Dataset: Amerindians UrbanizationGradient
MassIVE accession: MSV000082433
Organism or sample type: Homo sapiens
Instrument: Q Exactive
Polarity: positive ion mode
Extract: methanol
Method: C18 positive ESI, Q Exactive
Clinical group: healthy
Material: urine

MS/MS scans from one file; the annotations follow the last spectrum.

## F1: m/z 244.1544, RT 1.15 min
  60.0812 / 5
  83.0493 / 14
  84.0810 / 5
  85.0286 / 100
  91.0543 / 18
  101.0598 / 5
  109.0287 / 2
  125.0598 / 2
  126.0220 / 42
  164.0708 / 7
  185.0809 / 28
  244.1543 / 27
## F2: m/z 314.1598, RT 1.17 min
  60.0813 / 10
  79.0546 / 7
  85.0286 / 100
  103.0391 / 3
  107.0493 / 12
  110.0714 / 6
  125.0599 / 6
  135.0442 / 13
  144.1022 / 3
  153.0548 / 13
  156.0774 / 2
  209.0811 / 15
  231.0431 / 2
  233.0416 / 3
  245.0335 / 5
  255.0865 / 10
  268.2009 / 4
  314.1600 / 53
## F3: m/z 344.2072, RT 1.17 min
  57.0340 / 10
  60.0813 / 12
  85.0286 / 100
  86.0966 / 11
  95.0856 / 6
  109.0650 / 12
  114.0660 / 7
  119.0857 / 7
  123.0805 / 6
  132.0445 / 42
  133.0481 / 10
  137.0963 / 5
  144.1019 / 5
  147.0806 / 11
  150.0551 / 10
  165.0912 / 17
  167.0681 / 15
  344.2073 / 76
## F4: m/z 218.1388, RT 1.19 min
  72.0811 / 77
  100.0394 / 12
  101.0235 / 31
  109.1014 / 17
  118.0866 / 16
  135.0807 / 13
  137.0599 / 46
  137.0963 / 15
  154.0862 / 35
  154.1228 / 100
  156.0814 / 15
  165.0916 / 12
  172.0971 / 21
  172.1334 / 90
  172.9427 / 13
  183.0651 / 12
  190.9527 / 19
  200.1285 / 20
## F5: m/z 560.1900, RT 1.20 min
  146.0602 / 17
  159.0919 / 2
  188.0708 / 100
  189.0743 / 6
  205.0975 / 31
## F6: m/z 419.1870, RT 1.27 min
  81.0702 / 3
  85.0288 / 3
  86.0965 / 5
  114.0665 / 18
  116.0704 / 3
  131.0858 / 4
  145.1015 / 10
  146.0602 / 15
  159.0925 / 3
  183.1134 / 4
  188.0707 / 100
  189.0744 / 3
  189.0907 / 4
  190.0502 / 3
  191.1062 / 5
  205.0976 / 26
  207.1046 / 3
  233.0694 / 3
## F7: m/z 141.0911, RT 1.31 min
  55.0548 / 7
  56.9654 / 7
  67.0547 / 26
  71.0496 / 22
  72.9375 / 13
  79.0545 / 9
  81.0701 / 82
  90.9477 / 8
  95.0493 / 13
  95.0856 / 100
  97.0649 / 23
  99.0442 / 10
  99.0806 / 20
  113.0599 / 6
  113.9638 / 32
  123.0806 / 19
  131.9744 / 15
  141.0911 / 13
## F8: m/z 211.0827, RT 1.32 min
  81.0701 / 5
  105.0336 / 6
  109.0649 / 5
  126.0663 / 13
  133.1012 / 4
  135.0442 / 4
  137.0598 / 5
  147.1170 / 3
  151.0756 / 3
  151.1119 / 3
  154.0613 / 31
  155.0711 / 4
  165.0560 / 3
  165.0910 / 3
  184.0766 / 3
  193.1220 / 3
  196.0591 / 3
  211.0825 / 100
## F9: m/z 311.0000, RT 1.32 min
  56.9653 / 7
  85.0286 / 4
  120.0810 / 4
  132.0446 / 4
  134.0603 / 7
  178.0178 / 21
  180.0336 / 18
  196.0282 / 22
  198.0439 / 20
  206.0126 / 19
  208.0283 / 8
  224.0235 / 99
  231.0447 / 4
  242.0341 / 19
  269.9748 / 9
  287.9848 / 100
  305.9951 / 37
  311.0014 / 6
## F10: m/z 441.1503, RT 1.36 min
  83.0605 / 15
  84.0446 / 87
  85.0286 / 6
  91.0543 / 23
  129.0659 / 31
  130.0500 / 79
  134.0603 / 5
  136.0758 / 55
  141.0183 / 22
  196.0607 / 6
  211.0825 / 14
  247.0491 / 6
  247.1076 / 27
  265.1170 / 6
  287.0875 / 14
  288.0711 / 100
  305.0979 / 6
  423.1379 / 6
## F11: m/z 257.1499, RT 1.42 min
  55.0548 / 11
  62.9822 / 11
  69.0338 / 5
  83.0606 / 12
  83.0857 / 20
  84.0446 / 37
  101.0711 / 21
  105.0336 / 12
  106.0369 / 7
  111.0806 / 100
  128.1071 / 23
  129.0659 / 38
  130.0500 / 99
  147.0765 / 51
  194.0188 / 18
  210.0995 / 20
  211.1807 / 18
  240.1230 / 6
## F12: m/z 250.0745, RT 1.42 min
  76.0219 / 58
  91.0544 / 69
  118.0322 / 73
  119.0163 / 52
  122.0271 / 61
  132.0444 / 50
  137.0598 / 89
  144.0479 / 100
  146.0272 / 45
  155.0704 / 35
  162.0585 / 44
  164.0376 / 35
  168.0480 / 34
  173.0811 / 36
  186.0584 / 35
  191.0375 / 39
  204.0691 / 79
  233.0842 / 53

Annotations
F1 (244.1544): acylcarnitine; CAR 5:1; C12H21NO4; [M+H]+.
Peaks: m/z 60.0812 C3H10N+; m/z 83.0493 C5H7O+; m/z 84.0810 C5H10N+; m/z 85.0286 C4H5O2+; m/z 91.0543 C7H7+; m/z 101.0598 C5H9O2+; m/z 164.0708 C9H10NO2+; m/z 185.0809 C9H13O4+; m/z 244.1543 C12H22NO4+ (precursor)
F2 (314.1598): Ion formula C15H24NO6+; adduct and structure open. Likely class: Fatty Acyls.
Peaks: m/z 60.0813 C3H10N+; m/z 79.0546 C6H7+; m/z 85.0286 C4H5O2+; m/z 107.0493 C7H7O+; m/z 125.0599 C7H9O2+; m/z 135.0442 C8H7O2+; m/z 153.0548 C8H9O3+; m/z 209.0811 C11H13O4+; m/z 255.0865 C12H15O6+; m/z 314.1600 C15H24NO6+ (precursor)
F3 (344.2072): CAR 10:2;O2, C17H29NO6, [M+H]+; acylcarnitine by its class-specific fragments. Only the carbons, unsaturation and extra oxygens of the chain are known.
Peaks: m/z 57.0340 C3H5O+; m/z 60.0813 C3H10N+; m/z 85.0286 C4H5O2+; m/z 86.0966 C5H12N+; m/z 95.0856 C7H11+; m/z 109.0650 C7H9O+; m/z 119.0857 C9H11+; m/z 123.0805 C8H11O+; m/z 132.0445 C8H6NO+; m/z 137.0963 C9H13O+; m/z 144.1019 C7H14NO2+; m/z 147.0806 C10H11O+; m/z 150.0551 C8H8NO2+; m/z 165.0912 C10H13O2+; m/z 344.2073 C17H30NO6+ (precursor)
F4 (218.1388): Ion formula C10H20NO4+; adduct and structure open.
Peaks: m/z 72.0811 C4H10N+; m/z 100.0394 C4H6NO2+; m/z 101.0235 C4H5O3+; m/z 109.1014 C8H13+; m/z 118.0866 C5H12NO2+; m/z 135.0807 C9H11O+; m/z 137.0599 C8H9O2+; m/z 137.0963 C9H13O+; m/z 154.0862 C8H12NO2+; m/z 154.1228 C9H16NO+; m/z 165.0916 C10H13O2+; m/z 172.0971 C8H14NO3+; m/z 172.1334 C9H18NO2+; m/z 200.1285 C10H18NO3+
F5 (560.1900): No annotation.
F6 (419.1870): Unassigned.
F7 (141.0911): Ion formula C8H13O2+; adduct and structure open.
Peaks: m/z 55.0548 C4H7+; m/z 67.0547 C5H7+; m/z 71.0496 C4H7O+; m/z 79.0545 C6H7+; m/z 81.0701 C6H9+; m/z 95.0493 C6H7O+; m/z 95.0856 C7H11+; m/z 97.0649 C6H9O+; m/z 99.0442 C5H7O2+; m/z 99.0806 C6H11O+; m/z 113.0599 C6H9O2+; m/z 123.0806 C8H11O+; m/z 141.0911 C8H13O2+ (precursor)
F8 (211.0827): Ion formula C8H11N4O3+; adduct and structure open.
Peaks: m/z 81.0701 C6H9+; m/z 126.0663 C5H8N3O+; m/z 154.0613 C6H8N3O2+; m/z 196.0591 C7H8N4O3+•; m/z 211.0825 C8H11N4O3+ (precursor)
F9 (311.0000): No confident match or formula.
F10 (441.1503): Likely formula C19H24N2O10 ([M+H]+, ion C19H25N2O10+). Likely class: Carboxylic acids and derivatives.
Peaks: m/z 83.0605 C4H7N2+; m/z 84.0446 C4H6NO+; m/z 85.0286 C4H5O2+; m/z 91.0543 C7H7+; m/z 129.0659 C5H9N2O2+; m/z 130.0500 C5H8NO3+; m/z 134.0603 C8H8NO+; m/z 136.0758 C8H10NO+; m/z 141.0183 C6H5O4+; m/z 196.0607 C9H10NO4+; m/z 211.0825 C7H15O7+; m/z 247.1076 C13H15N2O3+; m/z 287.0875 C11H15N2O7+; m/z 288.0711 C11H14NO8+; m/z 305.0979 C11H17N2O8+
Possible structures for C19H24N2O10 [M+H]+ (probability): 13% NC(=O)CCC(NC(=O)Cc1ccccc1)C(=O)OC1OC(C(=O)O)C(O)C(O)C1O (in silico); 87% not listed
F11 (257.1499): Ion formula C12H21N2O4+; adduct and structure open.
Peaks: m/z 55.0548 C4H7+; m/z 69.0338 C4H5O+; m/z 83.0606 C4H7N2+; m/z 83.0857 C6H11+; m/z 84.0446 C4H6NO+; m/z 101.0711 C4H9N2O+; m/z 105.0336 C7H5O+; m/z 111.0806 C7H11O+; m/z 128.1071 C7H14NO+; m/z 129.0659 C5H9N2O2+; m/z 130.0500 C5H8NO3+; m/z 147.0765 C5H11N2O3+; m/z 210.0995 C10H14N2O3+•; m/z 240.1230 C12H18NO4+
F12 (250.0745): Likely formula C9H15NO5S ([M+H]+, ion C9H16NO5S+).
Peaks: m/z 76.0219 C2H6NS+; m/z 91.0544 C7H7+; m/z 118.0322 C4H8NOS+; m/z 119.0163 C4H7O2S+; m/z 122.0271 C3H8NO2S+; m/z 132.0444 C8H6NO+; m/z 137.0598 C8H9O2+; m/z 144.0479 C6H10NOS+; m/z 146.0272 C5H8NO2S+; m/z 155.0704 C8H11O3+; m/z 162.0585 C6H12NO2S+; m/z 164.0376 C5H10NO3S+; m/z 168.0480 C8H10NOS+; m/z 173.0811 C8H13O4+; m/z 186.0584 C8H12NO2S+; m/z 191.0375 C7H11O4S+; m/z 204.0691 C8H14NO3S+
Possible structures for C9H15NO5S [M+H]+ (probability): 35% 3-[(2R)-2-acetamido-2-carboxyethyl]sulfanylbutanoic acid, CC(=O)NC(CSC(C)CC(=O)O)C(=O)O; 11% CC(=O)NC(CSCC(C)C(=O)O)C(=O)O; 54% not listed
